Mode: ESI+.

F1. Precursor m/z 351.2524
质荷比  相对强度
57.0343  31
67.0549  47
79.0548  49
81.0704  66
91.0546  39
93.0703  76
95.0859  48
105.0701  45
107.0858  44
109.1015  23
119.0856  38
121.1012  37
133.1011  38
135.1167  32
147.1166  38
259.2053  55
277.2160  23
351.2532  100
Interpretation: Ion formula C21H35O4+; adduct and structure open. CE 27.5.
Peaks:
351.2532 C21H35O4+ precursor
277.2160 C18H29O2+ loss of C3H6O2
259.2053 C18H27O+ loss of C3H8O3
147.1166 C11H15+
135.1167 C10H15+
133.1011 C10H13+
121.1012 C9H13+
119.0856 C9H11+
109.1015 C8H13+
107.0858 C8H11+
105.0701 C8H9+
95.0859 C7H11+
93.0703 C7H9+
91.0546 C7H7+
81.0704 C6H9+
79.0548 C6H7+
67.0549 C5H7+
57.0343 C3H5O+

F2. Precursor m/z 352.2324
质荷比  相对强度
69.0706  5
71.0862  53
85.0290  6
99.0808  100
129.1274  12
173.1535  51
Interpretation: C16H34NO7+; most likely C16H30O7 as [M+NH4]+. No structure assigned. Likely class: Fatty Acyls. CE 27.5.
Peaks:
173.1535 C10H21O2+
129.1274 C8H17O+
99.0808 C6H11O+
85.0290 C4H5O2+
71.0862 C5H11+
69.0706 C5H9+

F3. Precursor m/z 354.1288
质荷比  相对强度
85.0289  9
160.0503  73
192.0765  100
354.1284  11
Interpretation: C15H20N3O7+; most likely C15H19N3O7 as [M+H]+. No structure assigned. CE 27.5.
Possible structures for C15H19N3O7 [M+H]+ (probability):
21% COC(=O)Nc1nc2ccccc2n1C1OC(CO)C(O)C(O)C1O (in silico)
79% none of these
Peaks:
354.1284 C15H20N3O7+ precursor
192.0765 C9H10N3O2+
160.0503 C8H6N3O+
85.0289 C4H5O2+

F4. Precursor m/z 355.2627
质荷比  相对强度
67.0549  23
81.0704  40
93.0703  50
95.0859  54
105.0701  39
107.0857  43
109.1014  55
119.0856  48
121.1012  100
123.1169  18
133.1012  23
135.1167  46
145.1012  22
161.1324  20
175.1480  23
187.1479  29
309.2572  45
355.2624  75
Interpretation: Ion formula C24H35O2+; adduct and structure open. Likely class: Steroids and steroid derivatives. CE 27.5.
Peaks:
355.2624 C24H35O2+ precursor
309.2572 C23H33+ loss of CH2O2
187.1479 C14H19+
175.1480 C13H19+
161.1324 C12H17+
145.1012 C11H13+
135.1167 C10H15+
133.1012 C10H13+
123.1169 C9H15+
121.1012 C9H13+
119.0856 C9H11+
109.1014 C8H13+
107.0857 C8H11+
105.0701 C8H9+
95.0859 C7H11+
93.0703 C7H9+
81.0704 C6H9+
67.0549 C5H7+

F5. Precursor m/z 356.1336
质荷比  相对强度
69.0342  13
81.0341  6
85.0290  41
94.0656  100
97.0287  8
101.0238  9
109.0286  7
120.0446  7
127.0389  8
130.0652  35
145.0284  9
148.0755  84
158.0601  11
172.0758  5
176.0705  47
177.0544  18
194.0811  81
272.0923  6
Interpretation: C16H22NO8+; most likely C16H21NO8 as [M+H]+. No structure assigned. CE 27.5.
Possible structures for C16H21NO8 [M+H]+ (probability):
12% O=C(O)CCC(=O)c1ccccc1NC1OC(CO)C(O)C(O)C1O (in silico)
88% none of these
Peaks:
272.0923 C15H14NO4+ loss of CH8O4
194.0811 C10H12NO3+
177.0544 C10H9O3+
176.0705 C10H10NO2+
172.0758 C11H10NO+
158.0601 C10H8NO+
148.0755 C9H10NO+
145.0284 C9H5O2+
130.0652 C9H8N+
127.0389 C6H7O3+
120.0446 C7H6NO+
109.0286 C6H5O2+
101.0238 C4H5O3+
97.0287 C5H5O2+
94.0656 C6H8N+
85.0290 C4H5O2+
81.0341 C5H5O+
69.0342 C4H5O+

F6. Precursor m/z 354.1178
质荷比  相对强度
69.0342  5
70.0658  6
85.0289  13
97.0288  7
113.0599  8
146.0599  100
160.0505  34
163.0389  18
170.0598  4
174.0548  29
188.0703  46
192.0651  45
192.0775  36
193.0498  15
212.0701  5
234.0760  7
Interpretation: C16H20NO8+; most likely C16H19NO8 as [M+H]+. No structure assigned. CE 27.5.
Possible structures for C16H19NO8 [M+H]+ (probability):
8% O=C(O)CC1C(=O)N(C2OC(CO)C(O)C(O)C2O)c2ccccc21
4% O=C1Nc2ccccc2C1CC(=O)C1(O)C(O)OC(CO)C(O)C1O
3% O=C(O)Cc1[nH]c2ccccc2c1OC1C(O)OC(CO)C(O)C1O
85% none of these
Peaks:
234.0760 C12H12NO4+
212.0701 C13H10NO2+
193.0498 C10H9O4+
192.0775 C11H12O3+•
192.0651 C10H10NO3+
188.0703 C11H10NO2+
174.0548 C10H8NO2+
170.0598 C11H8NO+
163.0389 C9H7O3+
146.0599 C9H8NO+
113.0599 C6H9O2+
97.0288 C5H5O2+
85.0289 C4H5O2+
70.0658 C4H8N+
69.0342 C4H5O+

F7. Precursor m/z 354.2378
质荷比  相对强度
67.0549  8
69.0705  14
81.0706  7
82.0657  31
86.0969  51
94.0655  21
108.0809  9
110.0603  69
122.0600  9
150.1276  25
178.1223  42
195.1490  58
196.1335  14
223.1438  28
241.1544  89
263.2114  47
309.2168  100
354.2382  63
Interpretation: C18H32N3O4+; most likely C18H31N3O4 as [M+H]+. No structure assigned. Likely class: Carboxylic acids and derivatives. CE 27.5.
Peaks:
354.2382 C18H32N3O4+ precursor
309.2168 C17H29N2O3+ loss of CH3NO
263.2114 C16H27N2O+ loss of C2H5NO3
241.1544 C12H21N2O3+
223.1438 C12H19N2O2+
196.1335 C11H18NO2+
195.1490 C11H19N2O+
178.1223 C11H16NO+
150.1276 C10H16N+
122.0600 C7H8NO+
110.0603 C6H8NO+
108.0809 C7H10N+
94.0655 C6H8N+
86.0969 C5H12N+
82.0657 C5H8N+
81.0706 C6H9+
69.0705 C5H9+
67.0549 C5H7+

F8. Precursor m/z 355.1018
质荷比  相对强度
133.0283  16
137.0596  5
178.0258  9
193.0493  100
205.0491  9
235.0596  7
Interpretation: Tentative: Scopolin (C16H18O9, [M+H]+), C1(O)C(Oc2cc3oc(=O)ccc3cc2OC)OC(CO)C(O)C1O, or a close isomer. Belongs to Phenylpropanoids and polyketides > Coumarins and derivatives. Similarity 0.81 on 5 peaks. CE 27.5.
Peaks:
193.0493 C10H9O4+
137.0596 C8H9O2+
133.0283 C8H5O2+

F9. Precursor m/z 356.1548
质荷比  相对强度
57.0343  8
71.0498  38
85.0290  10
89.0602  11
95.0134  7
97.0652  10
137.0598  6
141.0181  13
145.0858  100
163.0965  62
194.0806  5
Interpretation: C13H26NO10+; most likely C13H22O10 as [M+NH4]+. No structure assigned. CE 27.5.
Peaks:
194.0806 C10H12NO3+
163.0965 C7H15O4+
145.0858 C7H13O3+
141.0181 C6H5O4+
137.0598 C8H9O2+
97.0652 C6H9O+
95.0134 C5H3O2+
89.0602 C4H9O2+
85.0290 C4H5O2+
71.0498 C4H7O+
57.0343 C3H5O+

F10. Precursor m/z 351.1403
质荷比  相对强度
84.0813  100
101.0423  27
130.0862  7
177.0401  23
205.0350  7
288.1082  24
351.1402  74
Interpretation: C14H27N2O4S2+; most likely C14H26N2O4S2 as [M+H]+. No structure assigned. CE 27.5.
Peaks:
351.1402 C14H27N2O4S2+ precursor
288.1082 C13H22NO2S2+ loss of CH5NO2
205.0350 C8H13O2S2+
177.0401 C7H13OS2+
130.0862 C6H12NO2+
101.0423 C5H9S+
84.0813 C5H10N+

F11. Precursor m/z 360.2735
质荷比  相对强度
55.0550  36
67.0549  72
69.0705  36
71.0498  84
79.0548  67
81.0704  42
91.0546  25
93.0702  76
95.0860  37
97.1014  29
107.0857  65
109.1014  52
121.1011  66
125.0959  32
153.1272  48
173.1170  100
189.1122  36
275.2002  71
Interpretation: C19H38NO5+; most likely C19H34O5 as [M+NH4]+. No structure assigned. Likely class: Fatty Acyls. CE 27.5.
Peaks:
275.2002 C18H27O2+ loss of CH11NO3
189.1122 C9H17O4+
173.1170 C9H17O3+
153.1272 C10H17O+
125.0959 C8H13O+
121.1011 C9H13+
109.1014 C8H13+
107.0857 C8H11+
97.1014 C7H13+
95.0860 C7H11+
93.0702 C7H9+
91.0546 C7H7+
81.0704 C6H9+
79.0548 C6H7+
71.0498 C4H7O+
69.0705 C5H9+
67.0549 C5H7+
55.0550 C4H7+

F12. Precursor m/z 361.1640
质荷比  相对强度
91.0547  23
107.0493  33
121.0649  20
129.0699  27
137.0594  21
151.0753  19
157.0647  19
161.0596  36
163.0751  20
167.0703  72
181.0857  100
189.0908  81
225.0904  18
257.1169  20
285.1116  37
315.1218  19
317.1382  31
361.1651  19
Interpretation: Ion formula C20H25O6+; adduct and structure open. CE 27.5.
Peaks:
361.1651 C20H25O6+ precursor
317.1382 C18H21O5+ loss of C2H4O
285.1116 C17H17O4+ loss of C3H8O2
257.1169 C16H17O3+
225.0904 C15H13O2+
189.0908 C12H13O2+
181.0857 C10H13O3+
167.0703 C9H11O3+
163.0751 C10H11O2+
161.0596 C10H9O2+
157.0647 C11H9O+
151.0753 C9H11O2+
137.0594 C8H9O2+
129.0699 C10H9+
121.0649 C8H9O+
107.0493 C7H7O+
91.0547 C7H7+

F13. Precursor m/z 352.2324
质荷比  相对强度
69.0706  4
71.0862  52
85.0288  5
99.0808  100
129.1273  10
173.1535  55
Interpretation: C16H34NO7+; most likely C16H30O7 as [M+NH4]+. No structure assigned. Likely class: Fatty Acyls. CE 27.5.
Peaks:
173.1535 C10H21O2+
129.1273 C8H17O+
99.0808 C6H11O+
85.0288 C4H5O2+
71.0862 C5H11+
69.0706 C5H9+

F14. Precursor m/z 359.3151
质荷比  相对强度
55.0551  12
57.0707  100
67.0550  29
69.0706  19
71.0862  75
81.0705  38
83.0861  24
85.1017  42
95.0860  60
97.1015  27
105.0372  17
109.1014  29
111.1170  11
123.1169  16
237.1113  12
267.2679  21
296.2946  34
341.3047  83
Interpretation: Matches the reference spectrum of MG 18:0: C21H42O4, ion [M+H]+. (monoacylglycerol). CE 27.5.
Peaks:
341.3047 C21H41O3+ loss of H2O
267.2679 C18H35O+ loss of C3H8O3
123.1169 C9H15+
111.1170 C8H15+
109.1014 C8H13+
97.1015 C7H13+
95.0860 C7H11+
85.1017 C6H13+
83.0861 C6H11+
81.0705 C6H9+
71.0862 C5H11+
69.0706 C5H9+
67.0550 C5H7+
57.0707 C4H9+
55.0551 C4H7+

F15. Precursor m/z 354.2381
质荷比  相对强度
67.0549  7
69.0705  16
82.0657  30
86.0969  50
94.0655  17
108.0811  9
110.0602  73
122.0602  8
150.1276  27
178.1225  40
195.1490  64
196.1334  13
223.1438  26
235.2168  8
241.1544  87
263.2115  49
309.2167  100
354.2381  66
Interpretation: C18H32N3O4+; most likely C18H31N3O4 as [M+H]+. No structure assigned. Likely class: Carboxylic acids and derivatives. CE 27.5.
Peaks:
354.2381 C18H32N3O4+ precursor
309.2167 C17H29N2O3+ loss of CH3NO
263.2115 C16H27N2O+ loss of C2H5NO3
241.1544 C12H21N2O3+
235.2168 C15H27N2+
223.1438 C12H19N2O2+
196.1334 C11H18NO2+
195.1490 C11H19N2O+
178.1225 C11H16NO+
150.1276 C10H16N+
122.0602 C7H8NO+
110.0602 C6H8NO+
108.0811 C7H10N+
94.0655 C6H8N+
86.0969 C5H12N+
82.0657 C5H8N+
69.0705 C5H9+
67.0549 C5H7+

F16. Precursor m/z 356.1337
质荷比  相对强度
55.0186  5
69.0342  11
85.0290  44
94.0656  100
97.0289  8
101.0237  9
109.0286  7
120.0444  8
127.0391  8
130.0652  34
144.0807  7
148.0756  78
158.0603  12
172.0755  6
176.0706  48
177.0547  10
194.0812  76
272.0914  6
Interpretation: C16H22NO8+; most likely C16H21NO8 as [M+H]+. No structure assigned. CE 27.5.
Possible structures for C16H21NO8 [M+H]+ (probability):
12% O=C(O)CCC(=O)c1ccccc1NC1OC(CO)C(O)C(O)C1O (in silico)
88% none of these
Peaks:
272.0914 C15H14NO4+ loss of CH8O4
194.0812 C10H12NO3+
177.0547 C10H9O3+
176.0706 C10H10NO2+
172.0755 C11H10NO+
158.0603 C10H8NO+
148.0756 C9H10NO+
144.0807 C10H10N+
130.0652 C9H8N+
127.0391 C6H7O3+
120.0444 C7H6NO+
109.0286 C6H5O2+
101.0237 C4H5O3+
97.0289 C5H5O2+
94.0656 C6H8N+
85.0290 C4H5O2+
69.0342 C4H5O+
55.0186 C3H3O+

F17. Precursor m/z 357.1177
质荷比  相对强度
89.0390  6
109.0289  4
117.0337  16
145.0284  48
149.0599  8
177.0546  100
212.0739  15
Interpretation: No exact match. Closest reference: 4-Feruloylquinic acid, COc1cc(C=CC(=O)OC2C(O)CC(O)(C(=O)O)CC2O)ccc1O ([M+H]+ 369.1180), shifted by -12.0000 (-C). That gives C16H20O9 ([M+H]+). The scaffold is a hypothesis. CE 27.5.
Peaks:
177.0546 C10H9O3+
149.0599 C9H9O2+
145.0284 C9H5O2+
117.0337 C8H5O+
89.0390 C7H5+

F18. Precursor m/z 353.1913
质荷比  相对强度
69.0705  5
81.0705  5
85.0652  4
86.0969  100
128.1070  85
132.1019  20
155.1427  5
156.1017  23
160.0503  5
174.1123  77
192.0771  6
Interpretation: C14H29N2O8+; most likely C14H25NO8 as [M+NH4]+. No structure assigned. Likely class: Carboxylic acids and derivatives. CE 27.5.
Peaks:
174.1123 C8H16NO3+
156.1017 C8H14NO2+
155.1427 C10H19O+
132.1019 C6H14NO2+
128.1070 C7H14NO+
86.0969 C5H12N+
85.0652 C5H9O+
81.0705 C6H9+
69.0705 C5H9+

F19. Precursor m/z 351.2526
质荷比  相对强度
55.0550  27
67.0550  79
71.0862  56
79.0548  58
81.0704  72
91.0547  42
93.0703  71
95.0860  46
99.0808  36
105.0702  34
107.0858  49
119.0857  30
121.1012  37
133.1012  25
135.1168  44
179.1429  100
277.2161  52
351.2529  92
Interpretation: Ion formula C21H35O4+; adduct and structure open. CE 27.5.
Peaks:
351.2529 C21H35O4+ precursor
277.2161 C18H29O2+ loss of C3H6O2
179.1429 C12H19O+
135.1168 C10H15+
133.1012 C10H13+
121.1012 C9H13+
119.0857 C9H11+
107.0858 C8H11+
105.0702 C8H9+
99.0808 C6H11O+
95.0860 C7H11+
93.0703 C7H9+
91.0547 C7H7+
81.0704 C6H9+
79.0548 C6H7+
71.0862 C5H11+
67.0550 C5H7+
55.0550 C4H7+

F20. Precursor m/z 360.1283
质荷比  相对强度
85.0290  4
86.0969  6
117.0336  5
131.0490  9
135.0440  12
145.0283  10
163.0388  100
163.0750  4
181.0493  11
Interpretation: Ion formula C15H22NO9+; adduct and structure open. Likely class: Organooxygen compounds. CE 27.5.
Peaks:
181.0493 C9H9O4+
163.0750 C10H11O2+
163.0388 C9H7O3+
145.0283 C9H5O2+
135.0440 C8H7O2+
131.0490 C9H7O+
117.0336 C8H5O+
85.0290 C4H5O2+

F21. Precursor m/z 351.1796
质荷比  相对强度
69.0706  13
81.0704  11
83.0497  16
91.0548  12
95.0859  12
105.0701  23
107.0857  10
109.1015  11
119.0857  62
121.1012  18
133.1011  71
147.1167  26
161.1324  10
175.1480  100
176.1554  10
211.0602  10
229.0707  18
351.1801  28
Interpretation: Ion formula C19H27O6+; adduct and structure open. CE 27.5.
Peaks:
351.1801 C19H27O6+ precursor
229.0707 C10H13O6+
211.0602 C10H11O5+
176.1554 C13H20+•
175.1480 C13H19+
161.1324 C12H17+
147.1167 C11H15+
133.1011 C10H13+
121.1012 C9H13+
119.0857 C9H11+
109.1015 C8H13+
107.0857 C8H11+
105.0701 C8H9+
95.0859 C7H11+
91.0548 C7H7+
83.0497 C5H7O+
81.0704 C6H9+
69.0706 C5H9+

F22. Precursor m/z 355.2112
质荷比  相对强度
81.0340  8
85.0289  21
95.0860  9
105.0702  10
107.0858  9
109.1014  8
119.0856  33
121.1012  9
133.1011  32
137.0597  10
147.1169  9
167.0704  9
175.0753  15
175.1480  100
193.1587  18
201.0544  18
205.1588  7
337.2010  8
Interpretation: Ion formula C19H31O6+; adduct and structure open. CE 27.5.
Peaks:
337.2010 C19H29O5+ loss of H2O
205.1588 C14H21O+
193.1587 C13H21O+
175.1480 C13H19+
175.0753 C11H11O2+
167.0704 C9H11O3+
147.1169 C11H15+
137.0597 C8H9O2+
133.1011 C10H13+
121.1012 C9H13+
119.0856 C9H11+
109.1014 C8H13+
107.0858 C8H11+
105.0702 C8H9+
95.0860 C7H11+
85.0289 C4H5O2+
81.0340 C5H5O+

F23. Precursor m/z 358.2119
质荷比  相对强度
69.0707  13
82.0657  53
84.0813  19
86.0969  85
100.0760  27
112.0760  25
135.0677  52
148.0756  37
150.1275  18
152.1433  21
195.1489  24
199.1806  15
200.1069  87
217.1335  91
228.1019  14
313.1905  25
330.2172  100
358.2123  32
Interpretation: Tentative composition C20H28N3O3+. CE 27.5.
Peaks:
358.2123 C20H28N3O3+ precursor
330.2172 C19H28N3O2+ loss of CO
313.1905 C19H25N2O2+ loss of CH3NO
228.1019 C14H14NO2+
217.1335 C13H17N2O+
200.1069 C13H14NO+
199.1806 C11H23N2O+
195.1489 C11H19N2O+
152.1433 C10H18N+
150.1275 C10H16N+
148.0756 C9H10NO+
135.0677 C8H9NO+•
112.0760 C6H10NO+
100.0760 C5H10NO+
86.0969 C5H12N+
84.0813 C5H10N+
82.0657 C5H8N+
69.0707 C5H9+

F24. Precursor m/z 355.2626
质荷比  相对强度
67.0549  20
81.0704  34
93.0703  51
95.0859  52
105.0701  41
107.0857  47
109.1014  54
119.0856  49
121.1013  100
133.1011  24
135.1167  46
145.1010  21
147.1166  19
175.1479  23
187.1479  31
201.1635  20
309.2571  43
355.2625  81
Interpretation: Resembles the [M+H-H2O]+ spectrum of Trametenolic acid (CC(C)=CCCC(C(=O)O)C1CCC2(C)C3=C(CCC12C)C1(C)CCC(O)C(C)(C)C1CC3, m/z 439.3571); the precursor differs by -C6H12. Ion formula C24H35O2+. Treat the relationship as a lead only. CE 27.5.
Peaks:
355.2625 C24H35O2+ precursor
201.1635 C15H21+
187.1479 C14H19+
175.1479 C13H19+
147.1166 C11H15+
145.1010 C11H13+
135.1167 C10H15+
133.1011 C10H13+
121.1013 C9H13+
119.0856 C9H11+
109.1014 C8H13+
107.0857 C8H11+
105.0701 C8H9+
95.0859 C7H11+
93.0703 C7H9+
81.0704 C6H9+

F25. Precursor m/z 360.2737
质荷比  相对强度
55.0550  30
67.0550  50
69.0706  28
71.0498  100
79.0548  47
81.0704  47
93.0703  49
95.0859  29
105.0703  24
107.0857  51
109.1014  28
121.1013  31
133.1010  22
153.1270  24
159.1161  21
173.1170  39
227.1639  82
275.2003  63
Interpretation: C19H38NO5+; most likely C19H34O5 as [M+NH4]+. No structure assigned. Likely class: Fatty Acyls. CE 27.5.
Peaks:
275.2003 C18H27O2+ loss of CH11NO3
227.1639 C13H23O3+
173.1170 C9H17O3+
159.1161 C12H15+
153.1270 C10H17O+
133.1010 C10H13+
121.1013 C9H13+
109.1014 C8H13+
107.0857 C8H11+
105.0703 C8H9+
95.0859 C7H11+
93.0703 C7H9+
81.0704 C6H9+
79.0548 C6H7+
71.0498 C4H7O+
69.0706 C5H9+
67.0550 C5H7+
55.0550 C4H7+

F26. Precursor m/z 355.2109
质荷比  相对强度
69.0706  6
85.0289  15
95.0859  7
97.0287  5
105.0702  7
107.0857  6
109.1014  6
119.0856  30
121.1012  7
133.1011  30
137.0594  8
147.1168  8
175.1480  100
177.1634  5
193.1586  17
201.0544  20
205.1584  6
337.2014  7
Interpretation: Ion formula C19H31O6+; adduct and structure open. CE 27.5.
Peaks:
337.2014 C19H29O5+ loss of H2O
205.1584 C14H21O+
193.1586 C13H21O+
177.1634 C13H21+
175.1480 C13H19+
147.1168 C11H15+
137.0594 C8H9O2+
133.1011 C10H13+
121.1012 C9H13+
119.0856 C9H11+
109.1014 C8H13+
107.0857 C8H11+
105.0702 C8H9+
97.0287 C5H5O2+
95.0859 C7H11+
85.0289 C4H5O2+
69.0706 C5H9+

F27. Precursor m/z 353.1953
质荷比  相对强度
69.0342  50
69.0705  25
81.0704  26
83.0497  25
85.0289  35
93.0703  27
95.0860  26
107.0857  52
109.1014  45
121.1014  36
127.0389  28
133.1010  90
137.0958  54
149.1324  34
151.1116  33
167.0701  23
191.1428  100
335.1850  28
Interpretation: Ion formula C19H29O6+; adduct and structure open. CE 27.5.
Peaks:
335.1850 C19H27O5+ loss of H2O
191.1428 C13H19O+
167.0701 C9H11O3+
151.1116 C10H15O+
149.1324 C11H17+
137.0958 C9H13O+
133.1010 C10H13+
127.0389 C6H7O3+
121.1014 C9H13+
109.1014 C8H13+
107.0857 C8H11+
95.0860 C7H11+
93.0703 C7H9+
85.0289 C4H5O2+
83.0497 C5H7O+
81.0704 C6H9+
69.0705 C5H9+
69.0342 C4H5O+

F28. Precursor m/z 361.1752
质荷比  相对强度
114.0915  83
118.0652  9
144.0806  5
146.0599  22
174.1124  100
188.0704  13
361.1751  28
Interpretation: C19H25N2O5+; most likely C19H24N2O5 as [M+H]+. No structure assigned. CE 27.5.
Peaks:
361.1751 C19H25N2O5+ precursor
188.0704 C11H10NO2+
174.1124 C8H16NO3+
146.0599 C9H8NO+
144.0806 C10H10N+
118.0652 C8H8N+
114.0915 C6H12NO+

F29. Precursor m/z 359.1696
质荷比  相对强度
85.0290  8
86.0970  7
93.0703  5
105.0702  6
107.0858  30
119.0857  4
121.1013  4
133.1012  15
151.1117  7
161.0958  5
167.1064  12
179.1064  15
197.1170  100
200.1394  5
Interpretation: C17H27O8+; most likely C17H26O8 as [M+H]+. No structure assigned. CE 27.5.
Peaks:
197.1170 C11H17O3+
179.1064 C11H15O2+
167.1064 C10H15O2+
161.0958 C11H13O+
151.1117 C10H15O+
133.1012 C10H13+
121.1013 C9H13+
119.0857 C9H11+
107.0858 C8H11+
105.0702 C8H9+
93.0703 C7H9+
85.0290 C4H5O2+

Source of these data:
Study organism: Ziziphus jujuba
Mass spectrometer: Q Exactive
Title: Reference metabolome of Ziziphus jujuba, several tissues, redundant spectra removed
